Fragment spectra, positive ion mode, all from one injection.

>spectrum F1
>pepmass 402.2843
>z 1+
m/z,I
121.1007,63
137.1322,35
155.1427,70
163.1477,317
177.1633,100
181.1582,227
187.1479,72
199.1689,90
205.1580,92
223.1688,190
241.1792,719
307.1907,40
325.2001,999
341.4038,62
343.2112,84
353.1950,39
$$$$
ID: The ion is C21H40NO6+. Estimated probability 1.00. Retention time: 7.9 min.
Peak assignments: 343.2112 C18H31O6+ | 325.2001 C18H29O5+ | 307.1907 C18H27O4+ | 241.1792 C14H25O3+ | 223.1688 C14H23O2+ | 205.1580 C14H21O+ | 199.1689 C12H23O2+ | 187.1479 C14H19+ | 181.1582 C12H21O+ | 177.1633 C13H21+ | 163.1477 C12H19+ | 155.1427 C10H19O+ | 121.1007 C9H13+

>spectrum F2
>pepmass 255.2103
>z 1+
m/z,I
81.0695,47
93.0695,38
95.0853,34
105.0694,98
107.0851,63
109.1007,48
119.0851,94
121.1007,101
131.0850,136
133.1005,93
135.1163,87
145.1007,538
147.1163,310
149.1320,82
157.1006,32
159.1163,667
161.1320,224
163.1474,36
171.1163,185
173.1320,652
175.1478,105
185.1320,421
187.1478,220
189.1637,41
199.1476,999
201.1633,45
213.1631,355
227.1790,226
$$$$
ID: The ion is C19H27+. Possibly formed in the source. Estimated probability 1.00. Retention time: 8.7 min.
Peak assignments: 227.1790 C17H23+ | 213.1631 C16H21+ | 201.1633 C15H21+ | 199.1476 C15H19+ | 189.1637 C14H21+ | 187.1478 C14H19+ | 185.1320 C14H17+ | 175.1478 C13H19+ | 173.1320 C13H17+ | 171.1163 C13H15+ | 161.1320 C12H17+ | 159.1163 C12H15+ | 149.1320 C11H17+ | 147.1163 C11H15+ | 145.1007 C11H13+ | 135.1163 C10H15+ | 133.1005 C10H13+ | 131.0850 C10H11+ | 121.1007 C9H13+ | 119.0851 C9H11+ | 109.1007 C8H13+ | 107.0851 C8H11+ | 105.0694 C8H9+ | 81.0695 C6H9+

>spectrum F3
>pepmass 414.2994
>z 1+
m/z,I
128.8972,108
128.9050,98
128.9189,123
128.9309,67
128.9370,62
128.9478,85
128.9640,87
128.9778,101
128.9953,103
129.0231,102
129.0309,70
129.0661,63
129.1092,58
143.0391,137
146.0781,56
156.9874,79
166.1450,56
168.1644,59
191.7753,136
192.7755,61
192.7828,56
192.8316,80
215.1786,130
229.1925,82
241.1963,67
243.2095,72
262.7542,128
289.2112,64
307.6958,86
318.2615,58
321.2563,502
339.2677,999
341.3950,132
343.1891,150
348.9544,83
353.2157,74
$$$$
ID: The ion is C26H40NO3+. Estimated probability 0.91. Retention time: 9.0 min.
Peak assignments: 339.2677 C24H35O+ | 321.2563 C24H33+ | 243.2095 C18H27+ | 215.1786 C16H23+

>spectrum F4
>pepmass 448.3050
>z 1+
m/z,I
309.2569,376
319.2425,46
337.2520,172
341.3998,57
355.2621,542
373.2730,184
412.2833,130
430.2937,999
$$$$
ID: The ion is C26H42NO5+. Estimated probability 1.00. Retention time: 9.1 min.
Peak assignments: 430.2937 C26H40NO4+ | 412.2833 C26H38NO3+ | 373.2730 C24H37O3+ | 355.2621 C24H35O2+ | 337.2520 C24H33O+ | 309.2569 C23H33+

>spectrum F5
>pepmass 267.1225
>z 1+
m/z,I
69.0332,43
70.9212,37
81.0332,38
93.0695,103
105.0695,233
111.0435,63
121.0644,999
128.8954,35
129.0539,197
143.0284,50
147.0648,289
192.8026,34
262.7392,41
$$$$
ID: The ion is C14H19O5+. Estimated probability 0.99. Retention time: 9.5 min.
Peak assignments: 147.0648 C6H11O4+ | 129.0539 C6H9O3+ | 121.0644 C8H9O+ | 111.0435 C6H7O2+ | 105.0695 C8H9+ | 93.0695 C7H9+ | 69.0332 C4H5O+

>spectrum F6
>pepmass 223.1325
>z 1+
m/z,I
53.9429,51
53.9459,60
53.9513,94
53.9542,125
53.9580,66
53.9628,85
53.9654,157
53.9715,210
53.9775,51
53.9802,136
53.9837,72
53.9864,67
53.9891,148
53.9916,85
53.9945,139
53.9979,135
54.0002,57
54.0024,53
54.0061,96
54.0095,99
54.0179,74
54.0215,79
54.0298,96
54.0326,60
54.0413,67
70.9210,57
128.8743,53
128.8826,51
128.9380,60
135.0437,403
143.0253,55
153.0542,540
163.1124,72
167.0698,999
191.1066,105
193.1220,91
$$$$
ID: The ion is C13H19O3+. Estimated probability 0.99. Retention time: 10.3 min.
Peak assignments: 193.1220 C12H17O2+ | 191.1066 C12H15O2+ | 167.0698 C9H11O3+ | 153.0542 C8H9O3+ | 135.0437 C8H7O2+

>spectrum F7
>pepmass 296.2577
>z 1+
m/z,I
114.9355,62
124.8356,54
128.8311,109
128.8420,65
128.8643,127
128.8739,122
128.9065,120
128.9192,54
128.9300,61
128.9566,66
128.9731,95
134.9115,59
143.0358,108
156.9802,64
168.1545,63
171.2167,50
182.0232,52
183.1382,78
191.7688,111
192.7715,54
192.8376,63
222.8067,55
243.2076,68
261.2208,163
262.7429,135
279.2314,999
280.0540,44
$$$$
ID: The ion is C18H34NO2+. Estimated probability 0.99. Retention time: 10.5 min.
Peak assignments: 279.2314 C18H31O2+ | 261.2208 C18H29O+ | 183.1382 C11H19O2+

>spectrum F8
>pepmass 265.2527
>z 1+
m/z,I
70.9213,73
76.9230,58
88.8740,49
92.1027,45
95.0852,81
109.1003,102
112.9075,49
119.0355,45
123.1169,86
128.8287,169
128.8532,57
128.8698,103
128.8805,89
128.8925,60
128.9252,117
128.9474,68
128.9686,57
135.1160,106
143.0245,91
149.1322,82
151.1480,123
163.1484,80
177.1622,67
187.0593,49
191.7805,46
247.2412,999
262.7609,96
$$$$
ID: The ion is C18H33O+. Estimated probability 1.00. Retention time: 10.8 min.
Peak assignments: 247.2412 C18H31+ | 163.1484 C12H19+ | 151.1480 C11H19+ | 149.1322 C11H17+ | 135.1160 C10H15+ | 123.1169 C9H15+ | 109.1003 C8H13+ | 95.0852 C7H11+

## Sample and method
Sample origin: Homo sapiens
MS platform: LTQ Orbitrap
Sample metadata: time: 360 min; material: urine; method: positive ionization, DDA, LTQ Orbitrap; treatment: blueberry (Vaccinium corymbosum) supplement
Study: FBMN Bilberry Blueberry Intervention Human Trial Urine
Accession: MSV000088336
